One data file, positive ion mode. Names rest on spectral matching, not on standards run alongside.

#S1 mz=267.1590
{"peaks": [[99.0444, 10, "C5H7O2+"], [101.0601, 12, "C5H9O2+"], [107.0858, 7, "C8H11+"], [111.0807, 7, "C7H11O+"], [121.1013, 12, "C9H13+"], [123.0806, 10, "C8H11O+"], [125.0598, 24, "C7H9O2+"], [149.0960, 12, "C10H13O+"], [163.1116, 7, "C11H15O+"], [167.1066, 13, "C10H15O2+"], [189.1274, 9, "C13H17O+"], [191.1065, 18, "C12H15O2+"], [207.1378, 8, "C13H19O2+"], [209.1171, 100, "C12H17O3+"], [210.1204, 15], [231.1377, 10, "C15H19O2+"], [249.1483, 27, "C15H21O3+"], [267.1586, 41, "precursor"]]}
Call: Composition C15H23O4+; not identified further. It comes off at 165 s.

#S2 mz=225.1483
{"peaks": [[81.0704, 7, "C6H9+"], [99.0444, 27, "C5H7O2+"], [107.0858, 10, "C8H11+"], [109.0651, 7, "C7H9O+"], [109.1014, 10, "C8H13+"], [119.0857, 7, "C9H11+"], [121.1013, 7, "C9H13+"], [123.0806, 9, "C8H11O+"], [125.0962, 12, "C8H13O+"], [127.0754, 7, "C7H11O2+"], [137.0961, 27, "C9H13O+"], [149.0960, 17, "C10H13O+"], [165.1273, 7, "C11H17O+"], [167.1066, 9, "C10H15O2+"], [189.1274, 13, "C13H17O+"], [207.1378, 100, "C13H19O2+"], [208.1417, 17], [225.1481, 9, "precursor"]]}
Call: Composition C13H21O3+; not identified further. It comes off at 164 s.

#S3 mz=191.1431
{"peaks": [[81.0705, 3], [93.0704, 3], [105.0702, 8, "C8H9+"], [107.0859, 14, "C8H11+"], [109.1015, 6, "C8H13+"], [119.0857, 3], [121.1013, 9, "C9H13+"], [131.0856, 5, "C10H11+"], [133.0650, 4, "C9H9O+"], [133.1012, 100, "C10H13+"], [134.1045, 13], [135.0805, 4, "C9H11O+"], [137.0961, 18, "C9H13O+"], [147.1168, 4, "C11H15+"], [149.1324, 13, "C11H17+"], [161.0596, 7], [173.1325, 10, "C13H17+"], [191.1429, 15, "precursor"]]}
Call: Composition C13H19O+; not identified further. It comes off at 159 s.

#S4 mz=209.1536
{"peaks": [[81.0704, 14, "C6H9+"], [95.0860, 16, "C7H11+"], [99.0445, 22, "C5H7O2+"], [107.0858, 29, "C8H11+"], [109.0651, 20, "C7H9O+"], [109.1015, 36, "C8H13+"], [119.0857, 15, "C9H11+"], [121.1013, 21, "C9H13+"], [123.0806, 46, "C8H11O+"], [133.1012, 100, "C10H13+"], [135.0804, 24, "C9H11O+"], [135.1168, 25, "C10H15+"], [137.0961, 64, "C9H13O+"], [149.1324, 23, "C11H17+"], [151.1117, 41, "C10H15O+"], [165.1273, 14, "C11H17O+"], [173.1325, 14, "C13H17+"], [209.1534, 24, "precursor"]]}
Call: Composition C13H21O2+; not identified further. It comes off at 157 s.

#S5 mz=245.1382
{"peaks": [[79.0548, 7, "C6H7+"], [81.0704, 9, "C6H9+"], [83.0861, 22, "C6H11+"], [97.1016, 77, "C7H13+"], [98.1048, 7], [107.0858, 21, "C8H11+"], [125.0962, 100, "C8H13O+"], [126.0995, 10], [135.0804, 9, "C9H11O+"], [143.1066, 7, "C8H15O2+"], [153.0909, 8, "C9H13O2+"], [171.1014, 18, "C9H15O3+"], [189.1120, 84, "C9H17O4+"], [190.1153, 11], [198.1851, 11], [227.1275, 35, "C12H19O4+"], [228.1309, 6], [245.1380, 76, "precursor"]]}
Call: Composition C12H21O5+; not identified further. It comes off at 160 s.

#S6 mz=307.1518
{"peaks": [[85.0652, 4, "C5H9O+"], [95.0496, 4, "C6H7O+"], [95.0860, 4, "C7H11+"], [99.0445, 7, "C5H7O2+"], [107.0858, 4, "C8H11+"], [109.0651, 6, "C7H9O+"], [113.0600, 11, "C6H9O2+"], [117.0912, 30, "C6H13O2+"], [121.1014, 4, "C9H13+"], [123.0807, 6, "C8H11O+"], [125.0962, 5, "C8H13O+"], [135.0805, 4, "C9H11O+"], [149.0960, 3, "C10H13O+"], [175.1329, 5, "C9H19O3+"], [211.0752, 5], [245.0698, 9], [263.0800, 5], [307.1514, 100, "precursor"]]}
Call: Ion C15H24NaO5+, likely [M+Na]+ of C15H24O5; structure open. It comes off at 169 s.

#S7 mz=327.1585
{"peaks": [[98.9846, 4], [103.0546, 5, "C8H7+"], [105.0702, 3], [121.0649, 6, "C8H9O+"], [131.0492, 15, "C9H7O+"], [133.0648, 37, "C9H9O+"], [134.0681, 4], [135.0804, 9, "C9H11O+"], [137.0597, 100, "C8H9O2+"], [138.0630, 10], [145.0647, 7, "C10H9O+"], [151.0753, 15, "C9H11O2+"], [163.0752, 70, "C10H11O2+"], [164.0786, 9], [175.0753, 4], [263.1063, 5, "C18H15O2+"], [295.1326, 12, "C19H19O3+"], [327.1583, 10, "precursor"]]}
Call: Composition C20H23O4+; not identified further. It comes off at 157 s.

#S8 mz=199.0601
{"peaks": [[93.0703, 1], [95.0496, 22, "C6H7O+"], [95.0859, 2], [96.0529, 2], [119.0857, 2], [121.0286, 1, "C7H5O2+"], [123.0442, 18, "C7H7O2+"], [124.0475, 2], [125.0234, 3, "C6H5O3+"], [137.0962, 2], [140.0468, 100, "C7H8O3+•"], [141.0500, 9], [155.0702, 24, "C8H11O3+"], [156.0735, 2], [167.0338, 2, "C8H7O4+"], [181.0494, 6, "C9H9O4+"], [181.0854, 1], [199.0602, 3, "precursor"]]}
Call: Level 2: Syringic acid | C9H10O5 | [M+H]+ | COc1cc(C(=O)O)cc(OC)c1O. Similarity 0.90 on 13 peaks. It comes off at 157 s.

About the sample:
Source given for the study: Bike
Mass spectrometer: Q Exactive
Preparation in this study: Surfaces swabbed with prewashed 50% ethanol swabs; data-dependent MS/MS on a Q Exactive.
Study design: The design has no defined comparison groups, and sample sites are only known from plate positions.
Run details: extract: 50% ethanol swab; setting: bike and helmet surfaces; material: swab of bike, helmet or lock surface
Data set: Wide MS Course Human Habitat Group 1
